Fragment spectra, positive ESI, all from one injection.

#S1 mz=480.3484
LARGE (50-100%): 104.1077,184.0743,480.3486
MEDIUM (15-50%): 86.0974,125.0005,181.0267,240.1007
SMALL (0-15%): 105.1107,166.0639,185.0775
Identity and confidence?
Ion formula C24H51NO6P+; adduct and structure open. Likely class: Glycerophospholipids. Confidence 1.00. It comes off at 413 s.
Peaks:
86.0974 = C5H12N+
104.1077 = C5H14NO+
125.0005 = C2H6O4P+
166.0639 = C5H13NO3P+
181.0267 = C5H10O5P+
184.0743 = C5H15NO4P+
240.1007 = C8H19NO5P+
480.3486 = C24H51NO6P+ precursor

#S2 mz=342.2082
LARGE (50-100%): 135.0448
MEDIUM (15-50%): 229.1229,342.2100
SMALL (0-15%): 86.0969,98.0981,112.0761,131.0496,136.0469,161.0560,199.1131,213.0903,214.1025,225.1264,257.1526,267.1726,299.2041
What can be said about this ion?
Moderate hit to Pipernonaline, O=C(C=CCCCCC=Cc1ccc2c(c1)OCO2)N1CCCCC1; C21H27NO3 as [M+H]+. The formula is firmer than the structure. Belongs to Benzodioxoles. It comes off at 413 s.
Peaks:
86.0969 = C5H12N+
98.0981 = C6H12N+
112.0761 = C6H10NO+
131.0496 = C9H7O+
135.0448 = C8H7O2+
199.1131 = C14H15O+ (loss of C7H13NO2)
229.1229 = C15H17O2+ (loss of C6H11NO)
342.2100 = C21H28NO3+ precursor

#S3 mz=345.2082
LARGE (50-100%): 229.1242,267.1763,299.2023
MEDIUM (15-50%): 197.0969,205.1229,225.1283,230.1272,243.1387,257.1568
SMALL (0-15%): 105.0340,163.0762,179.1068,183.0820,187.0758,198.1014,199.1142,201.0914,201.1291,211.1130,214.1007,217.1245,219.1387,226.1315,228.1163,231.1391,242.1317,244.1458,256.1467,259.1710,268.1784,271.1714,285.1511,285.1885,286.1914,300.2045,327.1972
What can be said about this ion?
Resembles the [M+H]+ spectrum of carnosol (CC(C)c1cc2c(c(O)c1O)C13CCCC(C)(C)C1CC2OC3=O, m/z 331.1904); the precursor differs by +CH2. Likely C21H28O4, observed as [M+H]+. Reads as one more CH2 (methylated form or homolog). The link is tentative. It comes off at 418 s.
Peaks:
163.0762 = C10H11O2+ (loss of C11H18O2)
179.1068 = C11H15O2+ (loss of C10H14O2)
183.0820 = C13H11O+ (loss of C8H18O3)
187.0758 = C12H11O2+ (loss of C9H18O2)
197.0969 = C14H13O+ (loss of C7H16O3)
199.1142 = C14H15O+ (loss of C7H14O3)
201.0914 = C13H13O2+ (loss of C8H16O2)
201.1291 = C14H17O+ (loss of C7H12O3)
205.1229 = C13H17O2+ (loss of C8H12O2)
211.1130 = C15H15O+ (loss of C6H14O3)
217.1245 = C14H17O2+ (loss of C7H12O2)
219.1387 = C14H19O2+ (loss of C7H10O2)
225.1283 = C16H17O+ (loss of C5H12O3)
229.1242 = C15H17O2+ (loss of C6H12O2)
231.1391 = C15H19O2+ (loss of C6H10O2)
243.1387 = C16H19O2+ (loss of C5H10O2)
257.1568 = C17H21O2+ (loss of C4H8O2)
259.1710 = C17H23O2+ (loss of C4H6O2)
267.1763 = C19H23O+ (loss of C2H6O3)
271.1714 = C18H23O2+ (loss of C3H6O2)
285.1511 = C18H21O3+ (loss of C3H8O)
285.1885 = C19H25O2+ (loss of C2H4O2)
299.2023 = C20H27O2+ (loss of CH2O2)
327.1972 = C21H27O3+ (loss of H2O)

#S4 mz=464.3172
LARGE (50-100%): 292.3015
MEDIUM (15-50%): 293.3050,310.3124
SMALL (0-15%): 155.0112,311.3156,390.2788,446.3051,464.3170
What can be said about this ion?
Ion C23H47NO6P+, likely [M+H]+ of C23H46NO6P; structure open. Likely class: Glycerophospholipids. Confidence 0.99. It comes off at 419 s.
Peaks:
155.0112 = C3H8O5P+
292.3015 = C20H38N+ (loss of C3H9O6P)
310.3124 = C20H40NO+ (loss of C3H7O5P)
390.2788 = C20H41NO4P+ (loss of C3H6O2)
446.3051 = C23H45NO5P+ (loss of H2O)
464.3170 = C23H47NO6P+ precursor
Structure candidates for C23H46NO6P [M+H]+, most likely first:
0.14 CCCCCC=CCC=CCCCCCCCCNCCOP(=O)(O)OCC(O)CO (in silico)
0.86 not listed

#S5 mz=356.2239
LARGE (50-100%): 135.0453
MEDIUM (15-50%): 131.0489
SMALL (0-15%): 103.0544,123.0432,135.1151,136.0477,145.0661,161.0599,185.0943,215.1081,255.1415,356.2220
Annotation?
Ion formula C22H30NO3+; adduct and structure open. Likely class: Benzodioxoles. Confidence 1.00. It comes off at 426 s.
Peaks:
103.0544 = C8H7+
131.0489 = C9H7O+
135.0453 = C8H7O2+
145.0661 = C10H9O+
161.0599 = C10H9O2+ (loss of C12H21NO)
215.1081 = C14H15O2+ (loss of C8H15NO)
356.2220 = C22H30NO3+ precursor

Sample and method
Source given for the study: food metagenome
Acquired on: maXis
Preparation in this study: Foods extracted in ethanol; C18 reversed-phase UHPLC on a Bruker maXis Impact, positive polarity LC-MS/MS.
Sample: dose: 10x dilution; extract: ethanol; material: food; method: C18 RP-UHPLC, positive mode, maXis Impact
Project: FOOD Project - Plate 1
